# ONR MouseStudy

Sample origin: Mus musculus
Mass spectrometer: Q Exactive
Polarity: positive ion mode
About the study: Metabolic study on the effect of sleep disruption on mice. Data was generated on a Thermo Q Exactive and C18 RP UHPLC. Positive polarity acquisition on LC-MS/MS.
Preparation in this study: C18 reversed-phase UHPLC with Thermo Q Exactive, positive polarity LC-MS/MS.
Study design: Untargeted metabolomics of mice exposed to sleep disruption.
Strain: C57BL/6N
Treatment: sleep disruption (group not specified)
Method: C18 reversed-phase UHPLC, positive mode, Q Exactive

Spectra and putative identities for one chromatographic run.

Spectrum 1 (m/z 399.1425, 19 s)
[250.093,1.00] C10H12N5O3+,[136.062,0.78] C5H6N5+,[97.028,0.60] C5H5O2+,[102.055,0.47] C4H8NO2+,[118.086,0.26],[110.071,0.16],[148.060,0.15],[298.096,0.15] C11H16N5O3S+,[251.097,0.14],[84.081,0.11],[156.077,0.09],[56.050,0.09] C3H6N+,[101.060,0.08],[130.050,0.07],[84.044,0.07] C4H6NO+,[74.060,0.06] C3H8NO+,[143.019,0.06],[70.065,0.06],[130.086,0.06],[132.102,0.05],[203.038,0.05],[264.090,0.05].
Assignment: Tentative: S-adenosyl-L-methionine (C15H22N6O5S, [M+H]+), C[S+](CCC(N)C(=O)[O-])CC1OC(n2cnc3c(N)ncnc32)C(O)C1O, or a close isomer.

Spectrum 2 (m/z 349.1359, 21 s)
[175.119,1.00] C6H15N4O2+,[70.065,0.20] C4H8N+,[349.137,0.19] C12H21N4O8+ precursor,[60.056,0.15],[116.071,0.13] C5H10NO2+,[72.081,0.10] C4H10N+,[84.081,0.10] C5H10N+,[118.086,0.09] C5H12NO2+,[158.092,0.08] C6H12N3O2+,[176.123,0.07],[160.133,0.07] C8H18NO2+,[112.087,0.07] C5H10N3+,[84.045,0.06] C4H6NO+,[130.050,0.05] C5H8NO3+,[130.097,0.05] C5H12N3O+,[130.086,0.05] C6H12NO2+,[110.071,0.05] C5H8N3+,[102.055,0.04] C4H8NO2+,[148.060,0.04] C5H10NO4+.
Assignment: Likely formula C12H20N4O8 ([M+H]+, ion C12H21N4O8+).
Possible structures for C12H20N4O8 [M+H]+ (probability): N=C(N)NCCCC(NC(=O)C(O)(CC(=O)O)CC(=O)O)C(=O)O 0.17; NC(N)=NCCCC(N)C(=O)OC(=O)CC(O)(CC(=O)O)C(=O)O 0.04; N2-(2-Carboxymethyl-2-hydroxysuccinoyl)arginine, COC(=O)C(O)(CC(=O)O)C(=O)NC(CCCNC(=N)N)C(=O)O 0.03; not listed 0.76

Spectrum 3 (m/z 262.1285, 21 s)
[84.081,1.00] C5H10N+,[262.127,0.80] C11H20NO6+ precursor,[85.029,0.72] C4H5O2+,[130.086,0.45] C6H12NO2+,[72.081,0.38] C4H10N+,[246.087,0.38],[84.045,0.37] C4H6NO+,[244.118,0.31] C11H18NO5+,[88.039,0.29] C3H6NO2+,[216.123,0.28] C10H18NO4+,[128.071,0.27] C6H10NO2+,[130.050,0.25] C5H8NO3+,[70.065,0.23] C4H8N+,[129.102,0.22],[209.128,0.21],[134.045,0.20] C4H8NO4+,[60.081,0.18] C3H10N+,[86.097,0.18] C5H12N+,[118.086,0.17] C5H12NO2+,[114.091,0.16] C6H12NO+,[114.066,0.15],[116.071,0.15] C5H10NO2+.
Assignment: acylcarnitine; CAR 4:1;O2; C11H19NO6; [M+H]+. Only the carbons, unsaturation and extra oxygens of the chain are known.

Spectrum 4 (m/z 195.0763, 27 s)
[110.060,1.00] C6H8NO+,[125.071,0.73] C6H9N2O+,[87.044,0.72] C4H7O2+,[195.076,0.38] C9H11N2O3+ precursor,[84.081,0.16],[153.066,0.15] C7H9N2O2+,[135.044,0.14] C8H7O2+,[165.065,0.13] C8H9N2O2+,[178.050,0.12] C9H8NO3+,[86.097,0.12],[153.054,0.10] C8H9O3+,[80.050,0.10] C5H6N+,[150.055,0.10] C8H8NO2+,[168.065,0.09] C8H10NO3+,[70.065,0.08] C4H8N+,[122.060,0.08] C7H8NO+,[178.086,0.07],[129.102,0.07],[72.081,0.07],[177.054,0.06],[124.076,0.06] C7H10NO+,[96.044,0.06] C5H6NO+.
Assignment: The ion is C9H11N2O3+.

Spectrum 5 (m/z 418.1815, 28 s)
[84.081,1.00] C5H10N+,[72.081,0.77] C4H10N+,[116.071,0.75] C5H10NO2+,[418.182,0.43] C17H28N3O9+ precursor,[70.065,0.34] C4H8N+,[212.092,0.31] C10H14NO4+,[86.097,0.28] C5H12N+,[244.165,0.24] C11H22N3O3+,[240.086,0.24] C11H14NO5+,[110.071,0.20] C5H8N3+,[129.102,0.20] C6H13N2O+,[84.045,0.18] C4H6NO+,[187.107,0.15] C8H15N2O3+,[275.124,0.14] C11H19N2O6+,[156.077,0.14] C6H10N3O2+,[118.086,0.14] C5H12NO2+,[130.050,0.14] C5H8NO3+,[102.055,0.13] C4H8NO2+,[173.055,0.12] C6H9N2O4+,[302.098,0.12] C11H16N3O7+,[258.096,0.12] C11H16NO6+,[130.086,0.12] C6H12NO2+.
Assignment: Likely formula C17H27N3O9 ([M+H]+, ion C17H28N3O9+).

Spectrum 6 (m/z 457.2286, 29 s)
[86.060,1.00] C4H8NO+,[231.134,0.83] C10H19N2O4+,[70.065,0.66] C4H8N+,[84.081,0.39] C5H10N+,[344.183,0.37] C15H26N3O6+,[116.071,0.37] C5H10NO2+,[114.055,0.33] C5H8NO2+,[142.050,0.31] C6H8NO3+,[457.231,0.30] C20H33N4O8+ precursor,[72.081,0.28] C4H10N+,[227.103,0.26] C10H15N2O4+,[110.071,0.21] C5H8N3+,[86.097,0.20] C5H12N+,[199.107,0.18] C9H15N2O3+,[129.102,0.14] C6H13N2O+,[213.123,0.14] C10H17N2O3+,[114.066,0.13] C4H8N3O+,[84.045,0.12] C4H6NO+,[130.050,0.11] C5H8NO3+,[187.108,0.11] C8H15N2O3+,[130.086,0.10] C6H12NO2+,[156.076,0.10] C6H10N3O2+.
Assignment: Likely formula C20H32N4O8 ([M+H]+, ion C20H33N4O8+).

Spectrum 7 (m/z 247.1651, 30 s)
[145.097,1.00] C6H13N2O2+,[72.081,0.93] C4H10N+,[128.071,0.92] C6H10NO2+,[118.086,0.81] C5H12NO2+,[84.045,0.43] C4H6NO+,[229.155,0.41] C11H21N2O3+,[100.076,0.30] C5H10NO+,[184.097,0.27] C9H14NO3+,[200.128,0.26] C10H18NO3+,[230.103,0.24],[130.050,0.23] C5H8NO3+,[86.097,0.21] C5H12N+,[84.081,0.19] C5H10N+,[82.065,0.16] C5H8N+,[247.165,0.16] C11H23N2O4+ precursor,[163.108,0.16] C6H15N2O3+,[130.086,0.15] C6H12NO2+,[85.065,0.14] C5H9O+,[70.065,0.14] C4H8N+,[182.117,0.13] C10H16NO2+,[212.128,0.13] C11H18NO3+,[57.070,0.11] C4H9+.
Assignment: Likely formula C11H22N2O4 ([M+H]+, ion C11H23N2O4+).

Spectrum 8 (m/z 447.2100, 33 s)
[86.097,1.00] C5H12N+,[201.087,0.67] C8H13N2O4+,[229.118,0.32] C10H17N2O4+,[217.082,0.23] C8H13N2O5+,[245.077,0.21] C9H13N2O6+,[201.123,0.19] C9H17N2O3+,[219.098,0.16] C8H15N2O5+,[90.055,0.15] C3H8NO2+,[183.113,0.13] C9H15N2O2+,[84.044,0.13] C4H6NO+,[102.055,0.12] C4H8NO2+,[72.081,0.09] C4H10N+,[358.161,0.08] C15H24N3O7+,[334.124,0.08] C12H20N3O8+,[70.065,0.08] C4H8N+,[84.081,0.08] C5H10N+,[116.071,0.07] C5H10NO2+,[447.210,0.06] C18H31N4O9+ precursor,[202.090,0.06],[120.081,0.06] C8H10N+,[181.061,0.06] C8H9N2O3+,[316.113,0.06] C12H18N3O7+.
Assignment: Likely formula C18H30N4O9 ([M+H]+, ion C18H31N4O9+). Likely class: Polypeptides.
Possible structures for C18H30N4O9 [M+H]+ (probability): CCC(C)C(N)C(=O)NC(CC(=O)O)C(=O)NC(CCC(=O)O)C(=O)NC(C)C(=O)O (in silico) 0.15; not listed 0.85
